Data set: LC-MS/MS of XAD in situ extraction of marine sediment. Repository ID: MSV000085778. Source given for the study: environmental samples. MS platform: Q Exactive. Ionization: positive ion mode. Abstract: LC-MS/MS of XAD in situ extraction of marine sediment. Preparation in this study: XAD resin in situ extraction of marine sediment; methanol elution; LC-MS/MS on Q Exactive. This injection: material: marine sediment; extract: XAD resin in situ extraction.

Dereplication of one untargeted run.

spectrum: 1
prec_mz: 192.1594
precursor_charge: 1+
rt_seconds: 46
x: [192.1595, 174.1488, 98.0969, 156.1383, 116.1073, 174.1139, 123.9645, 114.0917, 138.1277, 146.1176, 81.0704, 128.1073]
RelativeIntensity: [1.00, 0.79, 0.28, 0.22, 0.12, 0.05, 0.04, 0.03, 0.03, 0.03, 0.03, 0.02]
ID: Triisopropanolamine, C9H21NO3, [M+H]+, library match (level 2). SMILES CC(O)CN(CC(C)O)CC(C)O.
Peak assignments: 81.0704 = C6H9+ loss of C3H13NO3; 98.0969 = C6H12N+ loss of C3H10O3; 114.0917 = C6H12NO+ loss of C3H10O2; 116.1073 = C6H14NO+ loss of C3H8O2; 138.1277 = C9H16N+ loss of 3 H2O; 156.1383 = C9H18NO+ loss of 2 H2O; 174.1488 = C9H20NO2+ loss of H2O; 192.1595 = C9H22NO3+ (precursor)

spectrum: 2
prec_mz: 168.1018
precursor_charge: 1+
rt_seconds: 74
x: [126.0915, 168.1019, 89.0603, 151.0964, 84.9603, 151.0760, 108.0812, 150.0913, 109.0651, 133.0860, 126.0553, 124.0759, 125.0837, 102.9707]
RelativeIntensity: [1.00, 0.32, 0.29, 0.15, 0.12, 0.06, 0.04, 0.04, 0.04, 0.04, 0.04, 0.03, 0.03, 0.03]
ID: C9H14NO2+; most likely C9H13NO2 as [M+H]+. No structure assigned. Estimated probability 0.83.
Peak assignments: 108.0812 = C7H10N+ loss of C2H4O2; 126.0915 = C7H12NO+ loss of C2H2O; 151.0760 = C9H11O2+ loss of NH3; 168.1019 = C9H14NO2+ (precursor)

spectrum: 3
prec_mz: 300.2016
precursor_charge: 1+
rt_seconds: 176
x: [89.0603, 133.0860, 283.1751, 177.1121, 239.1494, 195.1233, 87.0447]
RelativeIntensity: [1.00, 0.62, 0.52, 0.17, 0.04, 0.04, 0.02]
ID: C12H26O7, seen as [M+NH4]+; assigned to Hexaethylene glycol, OCCOCCOCCOCCOCCOCCO. Class: Organooxygen compounds. Estimated probability 0.95.
Ranked candidates for C12H26O7 [M+NH4]+: Hexaethylene glycol, OCCOCCOCCOCCOCCOCCO (0.95); other (0.05)
Peak assignments: 89.0603 = C4H9O2+; 133.0860 = C6H13O3+ loss of C6H17NO4; 239.1494 = C10H23O6+ loss of C2H7NO; 283.1751 = C12H27O7+ loss of NH3

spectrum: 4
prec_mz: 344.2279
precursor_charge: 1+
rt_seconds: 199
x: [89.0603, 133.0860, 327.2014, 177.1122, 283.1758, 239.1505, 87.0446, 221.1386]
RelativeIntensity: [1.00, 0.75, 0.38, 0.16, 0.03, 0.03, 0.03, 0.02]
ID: C14H30O8, seen as [M+NH4]+; assigned to heptaethylene glycol, OCCOCCOCCOCCOCCOCCOCCO. Class: Organooxygen compounds. Estimated probability 0.96.
Ranked candidates for C14H30O8 [M+NH4]+: heptaethylene glycol, OCCOCCOCCOCCOCCOCCOCCO (0.96); other (0.04)
Peak assignments: 89.0603 = C4H9O2+; 133.0860 = C6H13O3+; 177.1122 = C8H17O4+ loss of C6H17NO4; 327.2014 = C14H31O8+ loss of NH3

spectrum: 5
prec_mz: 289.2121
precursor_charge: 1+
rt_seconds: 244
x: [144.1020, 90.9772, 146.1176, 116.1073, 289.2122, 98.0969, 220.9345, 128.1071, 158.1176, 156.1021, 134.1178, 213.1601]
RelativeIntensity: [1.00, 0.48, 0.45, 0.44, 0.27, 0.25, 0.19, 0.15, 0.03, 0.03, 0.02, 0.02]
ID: The ion is C14H29N2O4+. Estimated probability 0.91.
Peak assignments: 98.0969 = C6H12N+ loss of C8H17NO4; 116.1073 = C6H14NO+ loss of C8H15NO3; 128.1071 = C7H14NO+ loss of C7H15NO3; 144.1020 = C7H14NO2+ loss of C7H15NO2; 146.1176 = C7H16NO2+ loss of C7H13NO2; 289.2122 = C14H29N2O4+ (precursor)

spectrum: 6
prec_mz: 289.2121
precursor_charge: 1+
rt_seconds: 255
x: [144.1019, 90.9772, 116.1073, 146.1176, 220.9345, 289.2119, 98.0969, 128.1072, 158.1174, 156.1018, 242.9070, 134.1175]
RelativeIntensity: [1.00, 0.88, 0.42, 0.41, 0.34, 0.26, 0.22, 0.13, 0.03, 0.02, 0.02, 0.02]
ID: The ion is C14H29N2O4+. Estimated probability 0.91.
Peak assignments: 98.0969 = C6H12N+ loss of C8H17NO4; 116.1073 = C6H14NO+ loss of C8H15NO3; 128.1072 = C7H14NO+ loss of C7H15NO3; 144.1019 = C7H14NO2+ loss of C7H15NO2; 146.1176 = C7H16NO2+ loss of C7H13NO2; 289.2119 = C14H29N2O4+ (precursor)

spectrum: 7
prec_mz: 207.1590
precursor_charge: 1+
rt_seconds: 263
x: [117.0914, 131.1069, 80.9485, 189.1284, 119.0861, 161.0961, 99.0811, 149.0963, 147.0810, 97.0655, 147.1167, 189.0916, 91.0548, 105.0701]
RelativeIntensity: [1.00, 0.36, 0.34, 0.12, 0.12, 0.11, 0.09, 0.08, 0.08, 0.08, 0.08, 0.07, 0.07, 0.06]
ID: C10H23O4+; most likely C10H22O4 as [M+H]+. No structure assigned. Class: Organooxygen compounds. Estimated probability 0.92.
Peak assignments: 91.0548 = C7H7+ loss of C3H16O4; 97.0655 = C6H9O+ loss of C4H14O3; 99.0811 = C6H11O+ loss of C4H12O3; 105.0701 = C8H9+ loss of C2H14O4; 117.0914 = C6H13O2+ loss of C4H10O2; 119.0861 = C9H11+ loss of CH12O4; 131.1069 = C7H15O2+ loss of C3H8O2

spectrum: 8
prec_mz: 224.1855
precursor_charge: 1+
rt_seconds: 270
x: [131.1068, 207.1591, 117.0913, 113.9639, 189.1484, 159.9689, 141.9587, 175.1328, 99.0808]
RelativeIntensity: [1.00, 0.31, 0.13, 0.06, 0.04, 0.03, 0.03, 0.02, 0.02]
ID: C10H26NO4+; most likely C10H22O4 as [M+NH4]+. No structure assigned. Class: Organooxygen compounds. Estimated probability 0.99.
Ranked candidates for C10H22O4 [M+NH4]+: COCC(C)OCC(C)OCC(C)O (0.08); 3-[3-(3-methoxypropoxy)propoxy]propan-1-ol, COCCCOCCCOCCCO (0.07); 1-[1-(2-methoxypropoxy)propan-2-yloxy]propan-2-ol, COC(C)COCC(C)OCC(C)O (0.07); 1-[2-(2-methoxypropoxy)propoxy]propan-2-ol, COC(C)COC(C)COCC(C)O (0.03); other (0.75)
Peak assignments: 117.0913 = C6H13O2+ loss of C4H13NO2; 131.1068 = C7H15O2+ loss of C3H11NO2; 189.1484 = C10H21O3+ loss of H2O + NH3; 207.1591 = C10H23O4+ loss of NH3
